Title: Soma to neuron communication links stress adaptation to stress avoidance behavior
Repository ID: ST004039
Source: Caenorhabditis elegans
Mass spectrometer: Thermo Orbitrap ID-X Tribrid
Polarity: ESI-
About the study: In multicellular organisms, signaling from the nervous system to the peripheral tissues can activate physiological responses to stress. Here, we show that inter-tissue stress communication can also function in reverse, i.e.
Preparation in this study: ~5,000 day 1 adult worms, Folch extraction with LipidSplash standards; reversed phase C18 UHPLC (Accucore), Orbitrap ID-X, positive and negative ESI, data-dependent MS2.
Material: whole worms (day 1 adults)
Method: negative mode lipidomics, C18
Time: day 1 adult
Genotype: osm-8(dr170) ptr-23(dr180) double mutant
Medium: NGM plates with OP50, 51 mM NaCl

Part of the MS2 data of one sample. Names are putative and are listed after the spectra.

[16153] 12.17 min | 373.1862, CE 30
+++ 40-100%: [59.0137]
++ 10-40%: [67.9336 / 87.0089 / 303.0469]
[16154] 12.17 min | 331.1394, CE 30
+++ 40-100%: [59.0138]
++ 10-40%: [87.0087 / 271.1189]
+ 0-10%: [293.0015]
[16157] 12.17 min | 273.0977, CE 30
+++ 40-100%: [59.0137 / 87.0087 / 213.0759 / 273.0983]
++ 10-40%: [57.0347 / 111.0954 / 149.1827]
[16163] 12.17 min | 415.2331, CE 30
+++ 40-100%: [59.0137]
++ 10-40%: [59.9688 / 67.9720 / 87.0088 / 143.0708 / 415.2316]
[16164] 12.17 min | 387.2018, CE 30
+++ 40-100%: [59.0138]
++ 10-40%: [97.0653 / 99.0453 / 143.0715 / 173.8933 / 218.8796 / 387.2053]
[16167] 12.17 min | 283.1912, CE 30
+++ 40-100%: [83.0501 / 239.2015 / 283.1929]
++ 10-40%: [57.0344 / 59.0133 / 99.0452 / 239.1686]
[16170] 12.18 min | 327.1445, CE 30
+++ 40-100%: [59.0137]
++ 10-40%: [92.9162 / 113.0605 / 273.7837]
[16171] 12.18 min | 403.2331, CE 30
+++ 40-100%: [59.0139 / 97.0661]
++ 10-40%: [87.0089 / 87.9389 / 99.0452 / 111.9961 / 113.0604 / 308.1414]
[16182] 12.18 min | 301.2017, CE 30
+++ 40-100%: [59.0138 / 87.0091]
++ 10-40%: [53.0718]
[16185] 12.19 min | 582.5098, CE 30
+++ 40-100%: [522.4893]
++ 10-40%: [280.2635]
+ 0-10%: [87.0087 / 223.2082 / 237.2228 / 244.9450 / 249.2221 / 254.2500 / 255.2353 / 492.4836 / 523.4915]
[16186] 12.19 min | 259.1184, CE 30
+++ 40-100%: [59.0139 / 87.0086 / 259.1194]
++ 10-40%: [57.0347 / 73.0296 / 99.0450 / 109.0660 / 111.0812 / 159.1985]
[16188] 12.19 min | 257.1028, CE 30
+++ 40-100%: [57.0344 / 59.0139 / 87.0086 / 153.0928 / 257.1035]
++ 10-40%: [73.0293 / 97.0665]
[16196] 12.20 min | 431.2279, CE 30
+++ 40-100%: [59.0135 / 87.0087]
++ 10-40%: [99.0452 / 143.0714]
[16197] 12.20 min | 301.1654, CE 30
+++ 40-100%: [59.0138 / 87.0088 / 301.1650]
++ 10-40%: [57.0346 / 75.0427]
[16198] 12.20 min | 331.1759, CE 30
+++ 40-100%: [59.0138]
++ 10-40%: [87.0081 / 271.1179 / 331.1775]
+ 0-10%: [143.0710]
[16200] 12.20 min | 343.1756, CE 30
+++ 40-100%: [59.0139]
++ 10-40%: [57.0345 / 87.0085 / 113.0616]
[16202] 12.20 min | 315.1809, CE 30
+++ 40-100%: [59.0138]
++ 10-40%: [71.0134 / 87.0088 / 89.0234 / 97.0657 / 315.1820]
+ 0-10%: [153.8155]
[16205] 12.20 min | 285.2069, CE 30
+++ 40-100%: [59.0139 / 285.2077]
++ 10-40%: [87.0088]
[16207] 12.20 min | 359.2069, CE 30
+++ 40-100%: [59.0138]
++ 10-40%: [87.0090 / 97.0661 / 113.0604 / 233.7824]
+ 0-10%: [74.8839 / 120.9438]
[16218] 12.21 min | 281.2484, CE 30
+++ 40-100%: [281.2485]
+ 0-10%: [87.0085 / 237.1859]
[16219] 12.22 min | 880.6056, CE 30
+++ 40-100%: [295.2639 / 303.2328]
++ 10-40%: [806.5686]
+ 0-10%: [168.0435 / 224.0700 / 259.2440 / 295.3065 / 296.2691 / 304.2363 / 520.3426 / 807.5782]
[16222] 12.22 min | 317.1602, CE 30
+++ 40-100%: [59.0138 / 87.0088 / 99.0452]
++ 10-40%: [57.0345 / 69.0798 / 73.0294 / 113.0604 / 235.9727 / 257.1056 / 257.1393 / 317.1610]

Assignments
16153 (373.1862): Composition C18H29O8-; not identified further.
Annotated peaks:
- 87.0089 C3H3O3-
- 59.0137 C2H3O2-
16154 (331.1394): Composition C15H23O8-; not identified further.
Annotated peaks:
- 271.1189 C13H19O6- loss of C2H4O2
- 87.0087 C3H3O3-
- 59.0138 C2H3O2-
16157 (273.0977): Composition C12H17O7-; not identified further.
Annotated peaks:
- 273.0983 C12H17O7- precursor
- 213.0759 C10H13O5- loss of C2H4O2
- 87.0087 C3H3O3- loss of C9H14O4
- 59.0137 C2H3O2-
- 57.0347 C3H5O-
16163 (415.2331): Composition C21H35O8-; not identified further.
Annotated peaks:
- 415.2316 C21H35O8- precursor
- 143.0708 C7H11O3-
- 87.0088 C3H3O3-
- 59.0137 C2H3O2-
16164 (387.2018): Composition C19H31O8-; not identified further.
Annotated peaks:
- 387.2053 C19H31O8- precursor
- 143.0715 C7H11O3-
- 99.0453 C5H7O2-
- 97.0653 C6H9O-
- 59.0138 C2H3O2-
16167 (283.1912): Composition C16H27O4-; not identified further.
Annotated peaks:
- 283.1929 C16H27O4- precursor
- 239.2015 C15H27O2- loss of CO2
- 99.0452 C5H7O2- loss of C11H20O2
- 83.0501 C5H7O-
- 59.0133 C2H3O2-
- 57.0344 C3H5O-
16170 (327.1445): Composition C16H23O7-; not identified further.
Annotated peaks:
- 113.0605 C6H9O2-
- 59.0137 C2H3O2-
16171 (403.2331): Composition C20H35O8-; not identified further.
Annotated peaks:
- 113.0604 C6H9O2-
- 99.0452 C5H7O2-
- 97.0661 C6H9O-
- 87.0089 C3H3O3-
- 59.0139 C2H3O2-
16182 (301.2017): Composition C16H29O5-; not identified further.
Annotated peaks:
- 87.0091 C3H3O3-
- 59.0138 C2H3O2-
16185 (582.5098): Lipid Cer 33:1;O2 (C33H65NO3, [M+CH3COO]-); chains and positions are not fixed.
Annotated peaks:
- 522.4893 C33H64NO3- loss of C2H4O2
- 280.2635 C18H34NO-
- 249.2221 C17H29O-
- 237.2228 C16H29O-
- 87.0087 C3H3O3-
16186 (259.1184): Composition C12H19O6-; not identified further.
Annotated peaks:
- 259.1194 C12H19O6- precursor
- 111.0812 C7H11O- loss of C5H8O5
- 109.0660 C7H9O- loss of C5H10O5
- 99.0450 C5H7O2- loss of C7H12O4
- 87.0086 C3H3O3- loss of C9H16O3
- 73.0296 C3H5O2- loss of C9H14O4
- 59.0139 C2H3O2-
- 57.0347 C3H5O-
16188 (257.1028): Composition C12H17O6-; not identified further.
Annotated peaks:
- 257.1035 C12H17O6- precursor
- 153.0928 C9H13O2- loss of C3H4O4
- 97.0665 C6H9O- loss of C6H8O5
- 87.0086 C3H3O3- loss of C9H14O3
- 73.0293 C3H5O2- loss of C9H12O4
- 59.0139 C2H3O2- loss of C10H14O4
- 57.0344 C3H5O-
16196 (431.2279): Composition C21H35O9-; not identified further.
Annotated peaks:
- 143.0714 C7H11O3-
- 99.0452 C5H7O2-
- 87.0087 C3H3O3-
- 59.0135 C2H3O2-
16197 (301.1654): Composition C15H25O6-; not identified further.
Annotated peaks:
- 301.1650 C15H25O6- precursor
- 87.0088 C3H3O3-
- 59.0138 C2H3O2-
- 57.0346 C3H5O-
16198 (331.1759): Composition C16H27O7-; not identified further.
Annotated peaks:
- 331.1775 C16H27O7- precursor
- 271.1179 C13H19O6- loss of C3H8O
- 143.0710 C7H11O3- loss of C9H16O4
- 87.0081 C3H3O3-
- 59.0138 C2H3O2-
16200 (343.1756): Composition C17H27O7-; not identified further.
Annotated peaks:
- 113.0616 C6H9O2-
- 87.0085 C3H3O3-
- 59.0139 C2H3O2-
- 57.0345 C3H5O-
16202 (315.1809): Composition C16H27O6-; not identified further.
Annotated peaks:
- 315.1820 C16H27O6- precursor
- 97.0657 C6H9O-
- 87.0088 C3H3O3-
- 71.0134 C3H3O2-
- 59.0138 C2H3O2-
16205 (285.2069): Composition C16H29O4-; not identified further.
Annotated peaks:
- 285.2077 C16H29O4- precursor
- 87.0088 C3H3O3- loss of C13H26O
- 59.0139 C2H3O2-
16207 (359.2069): Composition C18H31O7-; not identified further.
Annotated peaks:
- 113.0604 C6H9O2-
- 97.0661 C6H9O-
- 87.0090 C3H3O3-
- 59.0138 C2H3O2-
16218 (281.2484): Composition C18H33O2-; not identified further. Another ion of the same compound would help confirm this.
Annotated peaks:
- 281.2485 C18H33O2- precursor
- 237.1859 C15H25O2- loss of C3H8
16219 (880.6056): PC 19:1_20:4, C47H84NO8P, [M+CH3COO]-; phosphatidylcholine by its class-specific fragments.
Annotated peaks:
- 806.5686 C46H81NO8P- loss of C3H6O2
- 303.2328 C20H31O2-
- 295.2639 C19H35O2-
- 168.0435 C4H11NO4P-
16222 (317.1602): Composition C15H25O7-; not identified further.
Annotated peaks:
- 317.1610 C15H25O7- precursor
- 257.1393 C13H21O5- loss of C2H4O2
- 113.0604 C6H9O2-
- 99.0452 C5H7O2-
- 87.0088 C3H3O3-
- 73.0294 C3H5O2-
- 59.0138 C2H3O2-
- 57.0345 C3H5O-
